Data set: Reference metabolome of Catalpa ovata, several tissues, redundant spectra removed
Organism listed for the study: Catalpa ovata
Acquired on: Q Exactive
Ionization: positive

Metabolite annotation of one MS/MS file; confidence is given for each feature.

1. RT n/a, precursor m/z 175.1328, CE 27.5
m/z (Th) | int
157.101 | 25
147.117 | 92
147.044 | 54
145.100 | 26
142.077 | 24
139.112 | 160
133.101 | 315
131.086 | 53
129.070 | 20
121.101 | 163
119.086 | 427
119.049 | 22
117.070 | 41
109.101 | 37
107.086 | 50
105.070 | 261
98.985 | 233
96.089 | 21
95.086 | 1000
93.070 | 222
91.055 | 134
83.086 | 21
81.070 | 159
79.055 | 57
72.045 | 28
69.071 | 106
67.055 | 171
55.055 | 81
Main product ions: 139.112 C9H15O+, 121.101 C9H13+, 105.070 C8H9+, 95.086 C7H11+, 93.070 C7H9+, 67.055 C5H7+. Likely formula C9H18O3 ([M+H]+, ion C9H19O3+).
Ranked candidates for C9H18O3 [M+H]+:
5% [3,5-bis(hydroxymethyl)cyclohexyl]methanol, OCC1CC(CO)CC(CO)C1
4% CC1(O)CCC(CCO)C1CO
3% 1-[1-(hydroxymethyl)cyclohexyl]ethane-1,2-diol, OCC(O)C1(CO)CCCCC1
88% none of these

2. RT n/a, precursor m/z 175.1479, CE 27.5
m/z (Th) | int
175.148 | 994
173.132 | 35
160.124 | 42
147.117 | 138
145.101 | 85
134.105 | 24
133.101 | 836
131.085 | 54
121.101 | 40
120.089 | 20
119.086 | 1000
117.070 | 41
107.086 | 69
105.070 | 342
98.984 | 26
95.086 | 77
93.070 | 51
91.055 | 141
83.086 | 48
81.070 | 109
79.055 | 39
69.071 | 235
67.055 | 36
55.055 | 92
Assigned ions: 133.101 C10H13+, 119.086 C9H11+, 105.070 C8H9+. The ion is C13H19+.
Ranked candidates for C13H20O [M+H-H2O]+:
12% 2,5,5-trimethyl-1,3,6,7-tetrahydronaphthalen-2-ol, CC1(O)CC=C2C(=CCCC2(C)C)C1
3% CC1=CC2=CC(O)CC(C)(C)C2CC1 (in silico)
85% none of these

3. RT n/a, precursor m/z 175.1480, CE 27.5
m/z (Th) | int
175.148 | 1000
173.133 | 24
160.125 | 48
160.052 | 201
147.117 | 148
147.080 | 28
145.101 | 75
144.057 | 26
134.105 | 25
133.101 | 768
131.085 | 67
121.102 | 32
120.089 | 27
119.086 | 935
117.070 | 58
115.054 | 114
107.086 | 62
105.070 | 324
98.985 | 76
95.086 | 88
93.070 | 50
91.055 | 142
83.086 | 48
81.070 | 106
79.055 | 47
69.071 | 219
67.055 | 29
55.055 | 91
Fragment formulas: 147.117 C11H15+, 133.101 C10H13+, 119.086 C9H11+, 105.070 C8H9+, 91.055 C7H7+, 69.071 C5H9+. The ion is C13H19+.
Ranked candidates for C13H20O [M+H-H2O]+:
12% 2,5,5-trimethyl-1,3,6,7-tetrahydronaphthalen-2-ol, CC1(O)CC=C2C(=CCCC2(C)C)C1
3% CC1=CC2=CC(O)CC(C)(C)C2CC1 (in silico)
85% none of these

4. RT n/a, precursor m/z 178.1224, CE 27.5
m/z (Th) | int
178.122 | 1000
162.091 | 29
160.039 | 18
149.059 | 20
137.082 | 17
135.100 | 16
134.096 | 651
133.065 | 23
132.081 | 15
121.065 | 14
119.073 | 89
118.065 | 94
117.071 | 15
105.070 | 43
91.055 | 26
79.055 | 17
Fragment formulas: 134.096 C9H12N+, 118.065 C8H8N+. Likely formula C11H15NO ([M+H]+, ion C11H16NO+).

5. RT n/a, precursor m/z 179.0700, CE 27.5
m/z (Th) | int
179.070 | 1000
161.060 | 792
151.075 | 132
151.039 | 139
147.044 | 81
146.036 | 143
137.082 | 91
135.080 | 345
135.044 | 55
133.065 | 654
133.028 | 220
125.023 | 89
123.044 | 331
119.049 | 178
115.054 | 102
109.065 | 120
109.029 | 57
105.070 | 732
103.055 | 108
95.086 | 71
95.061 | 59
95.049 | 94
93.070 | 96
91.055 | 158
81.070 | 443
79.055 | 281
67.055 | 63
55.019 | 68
Fragments: 161.060 C10H9O2+, 135.080 C9H11O+, 133.065 C9H9O+, 123.044 C7H7O2+, 105.070 C8H9+, 81.070 C6H9+. The ion is C10H11O3+.

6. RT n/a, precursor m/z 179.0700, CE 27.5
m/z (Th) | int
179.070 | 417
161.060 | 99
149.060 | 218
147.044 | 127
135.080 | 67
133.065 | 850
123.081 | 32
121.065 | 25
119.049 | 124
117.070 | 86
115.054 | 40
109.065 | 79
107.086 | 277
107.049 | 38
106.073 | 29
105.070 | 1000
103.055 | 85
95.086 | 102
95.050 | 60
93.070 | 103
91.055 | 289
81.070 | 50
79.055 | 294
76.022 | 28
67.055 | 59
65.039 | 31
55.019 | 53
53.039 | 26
Fragments: 149.060 C9H9O2+, 133.065 C9H9O+, 107.086 C8H11+, 105.070 C8H9+, 91.055 C7H7+, 79.055 C6H7+. Likely formula C10H10O3 ([M+H]+, ion C10H11O3+).

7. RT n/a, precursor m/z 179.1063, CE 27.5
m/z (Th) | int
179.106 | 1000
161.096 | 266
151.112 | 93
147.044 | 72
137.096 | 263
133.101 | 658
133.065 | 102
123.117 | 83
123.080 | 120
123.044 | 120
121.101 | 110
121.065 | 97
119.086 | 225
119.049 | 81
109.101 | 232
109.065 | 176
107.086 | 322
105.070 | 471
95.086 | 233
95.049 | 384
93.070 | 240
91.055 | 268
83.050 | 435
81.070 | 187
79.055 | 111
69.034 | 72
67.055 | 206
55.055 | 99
Peaks explained: 133.101 C10H13+, 105.070 C8H9+, 83.050 C5H7O+. The ion is C11H15O2+.

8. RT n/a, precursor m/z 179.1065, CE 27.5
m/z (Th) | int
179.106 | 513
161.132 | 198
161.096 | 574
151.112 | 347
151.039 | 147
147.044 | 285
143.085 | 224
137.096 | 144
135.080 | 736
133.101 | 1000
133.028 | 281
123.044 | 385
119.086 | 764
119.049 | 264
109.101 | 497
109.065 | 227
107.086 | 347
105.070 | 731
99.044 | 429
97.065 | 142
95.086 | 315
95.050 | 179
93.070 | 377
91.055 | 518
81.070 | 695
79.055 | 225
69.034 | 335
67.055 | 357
Fragments: 133.101 C10H13+, 119.086 C9H11+. Likely formula C11H14O2 ([M+H]+, ion C11H15O2+).
Ranked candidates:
19% Loliolide, CC1(C)CC(O)CC2(C)OC(=O)C=C12 as [M+H-H2O]+
4% 4a,7-dimethyl-6,8a-dihydro-5H-chromen-2-one, CC1=CC2OC(=O)C=CC2(C)CC1 as [M+H]+
77% none of these

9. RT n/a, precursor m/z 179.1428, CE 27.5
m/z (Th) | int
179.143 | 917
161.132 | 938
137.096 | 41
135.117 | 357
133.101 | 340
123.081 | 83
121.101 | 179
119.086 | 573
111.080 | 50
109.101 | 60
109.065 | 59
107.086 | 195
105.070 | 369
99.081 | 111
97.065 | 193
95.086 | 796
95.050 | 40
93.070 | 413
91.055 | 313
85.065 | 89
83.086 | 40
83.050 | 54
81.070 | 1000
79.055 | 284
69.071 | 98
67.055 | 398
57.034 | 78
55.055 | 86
Assigned ions: 161.132 C12H17+, 95.086 C7H11+, 81.070 C6H9+. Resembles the [M+H-2H2O]+ spectrum of 12-Hydroxy lauric acid (O=C(O)CCCCCCCCCCCO, m/z 181.1587); the precursor differs by -H2. That gives C12H19O+.

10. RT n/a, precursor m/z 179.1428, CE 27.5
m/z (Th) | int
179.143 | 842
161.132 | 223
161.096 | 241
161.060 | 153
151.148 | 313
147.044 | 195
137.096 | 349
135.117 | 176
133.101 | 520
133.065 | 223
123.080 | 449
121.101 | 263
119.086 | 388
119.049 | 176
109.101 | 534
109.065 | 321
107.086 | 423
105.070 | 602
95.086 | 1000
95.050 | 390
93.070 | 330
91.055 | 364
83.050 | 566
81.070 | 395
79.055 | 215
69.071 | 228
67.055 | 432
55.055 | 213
Fragment formulas: 105.070 C8H9+, 95.086 C7H11+, 83.050 C5H7O+. The ion is C12H19O+.

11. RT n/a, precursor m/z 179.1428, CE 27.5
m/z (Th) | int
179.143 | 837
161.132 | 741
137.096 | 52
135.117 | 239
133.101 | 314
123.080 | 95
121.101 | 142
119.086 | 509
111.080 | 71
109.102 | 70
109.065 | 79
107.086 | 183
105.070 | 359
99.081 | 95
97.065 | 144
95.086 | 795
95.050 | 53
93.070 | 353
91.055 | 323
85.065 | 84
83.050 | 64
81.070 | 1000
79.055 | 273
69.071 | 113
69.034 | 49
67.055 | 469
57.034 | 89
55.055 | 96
Main product ions: 161.132 C12H17+, 119.086 C9H11+, 105.070 C8H9+, 95.086 C7H11+, 81.070 C6H9+, 67.055 C5H7+. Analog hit: 12-Hydroxy lauric acid | O=C(O)CCCCCCCCCCCO | [M+H-2H2O]+ | delta -2.0157 | -H2. Ion formula C12H19O+.

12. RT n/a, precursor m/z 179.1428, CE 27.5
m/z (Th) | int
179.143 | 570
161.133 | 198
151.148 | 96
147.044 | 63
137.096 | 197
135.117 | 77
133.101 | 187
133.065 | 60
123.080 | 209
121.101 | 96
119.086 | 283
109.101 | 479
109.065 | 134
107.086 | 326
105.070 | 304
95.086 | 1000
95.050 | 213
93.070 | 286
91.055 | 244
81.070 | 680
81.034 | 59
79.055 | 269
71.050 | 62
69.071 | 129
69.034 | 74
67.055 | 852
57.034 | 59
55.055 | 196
Fragment formulas: 109.101 C8H13+, 95.086 C7H11+, 81.070 C6H9+, 67.055 C5H7+. The ion is C12H19O+.

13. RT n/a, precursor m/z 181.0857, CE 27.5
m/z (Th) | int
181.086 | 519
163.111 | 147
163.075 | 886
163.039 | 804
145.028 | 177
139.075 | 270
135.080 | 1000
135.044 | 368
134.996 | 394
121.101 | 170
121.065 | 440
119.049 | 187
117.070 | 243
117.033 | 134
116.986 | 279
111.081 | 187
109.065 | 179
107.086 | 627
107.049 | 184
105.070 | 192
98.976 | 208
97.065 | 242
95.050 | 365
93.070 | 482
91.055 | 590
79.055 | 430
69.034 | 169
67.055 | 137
The ion is C10H13O3+.

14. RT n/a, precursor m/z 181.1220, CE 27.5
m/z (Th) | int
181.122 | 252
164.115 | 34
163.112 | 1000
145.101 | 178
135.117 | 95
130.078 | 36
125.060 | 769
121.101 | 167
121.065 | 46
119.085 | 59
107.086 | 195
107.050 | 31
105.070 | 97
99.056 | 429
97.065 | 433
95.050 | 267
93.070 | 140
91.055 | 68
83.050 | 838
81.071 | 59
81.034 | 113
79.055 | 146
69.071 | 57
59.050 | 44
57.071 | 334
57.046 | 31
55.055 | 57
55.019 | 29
Fragment formulas: 163.112 C11H15O+, 125.060 C7H9O2+, 97.065 C6H9O+, 95.050 C6H7O+, 83.050 C5H7O+, 57.071 C4H9+. The ion is C11H17O2+.

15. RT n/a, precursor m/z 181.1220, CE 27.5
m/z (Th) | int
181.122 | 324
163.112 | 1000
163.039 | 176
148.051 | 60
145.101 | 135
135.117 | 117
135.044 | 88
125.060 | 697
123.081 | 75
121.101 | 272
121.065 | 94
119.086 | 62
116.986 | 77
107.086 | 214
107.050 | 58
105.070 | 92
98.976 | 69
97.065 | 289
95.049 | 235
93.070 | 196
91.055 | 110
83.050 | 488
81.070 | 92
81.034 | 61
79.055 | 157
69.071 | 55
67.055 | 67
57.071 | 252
Fragments: 163.112 C11H15O+, 125.060 C7H9O2+, 97.065 C6H9O+, 83.050 C5H7O+. Likely formula C11H16O2 ([M+H]+, ion C11H17O2+).

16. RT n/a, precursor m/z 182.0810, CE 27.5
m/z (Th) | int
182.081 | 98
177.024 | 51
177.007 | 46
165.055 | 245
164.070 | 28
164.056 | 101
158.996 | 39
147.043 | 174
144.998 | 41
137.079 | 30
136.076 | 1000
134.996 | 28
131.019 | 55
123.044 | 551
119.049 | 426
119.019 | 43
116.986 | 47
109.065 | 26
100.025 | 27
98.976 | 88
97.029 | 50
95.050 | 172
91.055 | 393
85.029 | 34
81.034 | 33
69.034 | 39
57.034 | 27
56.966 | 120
Main product ions: 136.076 C8H10NO+, 123.044 C7H7O2+, 119.049 C8H7O+, 91.055 C7H7+. Tentative: Tyrosine (C9H11NO3, [M+H]+), NC(Cc1ccc(O)cc1)C(=O)O, or a close isomer.

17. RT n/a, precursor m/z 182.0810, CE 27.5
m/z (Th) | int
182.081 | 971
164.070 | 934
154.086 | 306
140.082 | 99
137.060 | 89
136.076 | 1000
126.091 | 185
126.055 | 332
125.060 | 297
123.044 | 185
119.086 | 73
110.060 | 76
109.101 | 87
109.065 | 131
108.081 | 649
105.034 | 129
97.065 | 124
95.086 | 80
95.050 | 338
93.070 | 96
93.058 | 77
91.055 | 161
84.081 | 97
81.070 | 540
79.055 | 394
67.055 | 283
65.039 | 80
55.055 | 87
Peaks explained: 164.070 C9H10NO2+, 136.076 C8H10NO+. Likely formula C9H11NO3 ([M+H]+, ion C9H12NO3+).

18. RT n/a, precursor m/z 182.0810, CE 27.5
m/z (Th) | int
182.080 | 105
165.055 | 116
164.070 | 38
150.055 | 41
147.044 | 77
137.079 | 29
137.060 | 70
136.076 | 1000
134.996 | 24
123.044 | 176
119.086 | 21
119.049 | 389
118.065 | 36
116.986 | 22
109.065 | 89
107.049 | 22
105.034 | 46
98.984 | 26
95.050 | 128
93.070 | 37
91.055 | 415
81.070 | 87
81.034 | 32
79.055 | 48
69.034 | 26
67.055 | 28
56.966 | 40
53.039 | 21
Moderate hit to Tyrosine, NC(Cc1ccc(O)cc1)C(=O)O; C9H11NO3 as [M+H]+. The formula is firmer than the structure. The isomer 3-Hydroxyphenylalanine (NC(Cc1cccc(O)c1)C(=O)O) fits about as well.

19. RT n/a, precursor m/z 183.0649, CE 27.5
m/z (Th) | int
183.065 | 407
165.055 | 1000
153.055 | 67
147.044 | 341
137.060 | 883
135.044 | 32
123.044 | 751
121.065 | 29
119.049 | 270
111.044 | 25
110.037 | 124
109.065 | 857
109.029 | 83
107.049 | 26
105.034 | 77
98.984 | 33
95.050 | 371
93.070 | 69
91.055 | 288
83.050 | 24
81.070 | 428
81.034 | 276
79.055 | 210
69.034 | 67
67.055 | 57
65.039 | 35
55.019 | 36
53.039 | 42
Fragments: 165.055 C9H9O3+, 137.060 C8H9O2+. The ion is C9H11O4+.

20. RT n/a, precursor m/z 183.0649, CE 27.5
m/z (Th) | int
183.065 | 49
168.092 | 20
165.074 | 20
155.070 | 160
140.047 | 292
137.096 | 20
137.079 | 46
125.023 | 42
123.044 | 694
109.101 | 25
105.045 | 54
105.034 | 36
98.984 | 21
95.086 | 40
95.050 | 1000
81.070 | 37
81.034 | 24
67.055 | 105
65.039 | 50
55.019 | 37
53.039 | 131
Neutral losses: CO (carbon monoxide) to 155.070. Neutral formula C9H10O4 ([M+H]+); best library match Syringaldehyde, SMILES c1(OC)cc(C=O)cc(OC)c1O.

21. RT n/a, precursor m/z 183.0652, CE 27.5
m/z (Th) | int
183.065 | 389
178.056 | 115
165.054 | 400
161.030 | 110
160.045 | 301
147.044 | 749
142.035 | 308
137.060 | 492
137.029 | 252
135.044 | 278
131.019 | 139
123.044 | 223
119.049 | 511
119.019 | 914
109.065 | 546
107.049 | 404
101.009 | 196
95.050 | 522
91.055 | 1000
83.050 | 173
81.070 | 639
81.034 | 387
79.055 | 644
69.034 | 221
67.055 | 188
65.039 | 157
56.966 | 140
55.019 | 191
Peaks explained: 147.044 C9H7O2+, 109.065 C7H9O+, 95.050 C6H7O+, 91.055 C7H7+, 81.070 C6H9+, 79.055 C6H7+. The ion is C9H11O4+.

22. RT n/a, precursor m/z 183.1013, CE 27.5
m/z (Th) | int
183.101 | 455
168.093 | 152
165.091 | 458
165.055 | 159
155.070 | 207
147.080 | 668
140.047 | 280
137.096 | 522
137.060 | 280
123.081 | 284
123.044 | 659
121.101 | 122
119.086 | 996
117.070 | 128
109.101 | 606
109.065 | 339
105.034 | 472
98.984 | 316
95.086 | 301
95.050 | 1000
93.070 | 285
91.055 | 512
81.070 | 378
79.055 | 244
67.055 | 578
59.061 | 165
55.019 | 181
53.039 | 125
Assigned ions: 147.080 C10H11O+, 119.086 C9H11+, 95.050 C6H7O+. Likely formula C10H14O3 ([M+H]+, ion C10H15O3+).
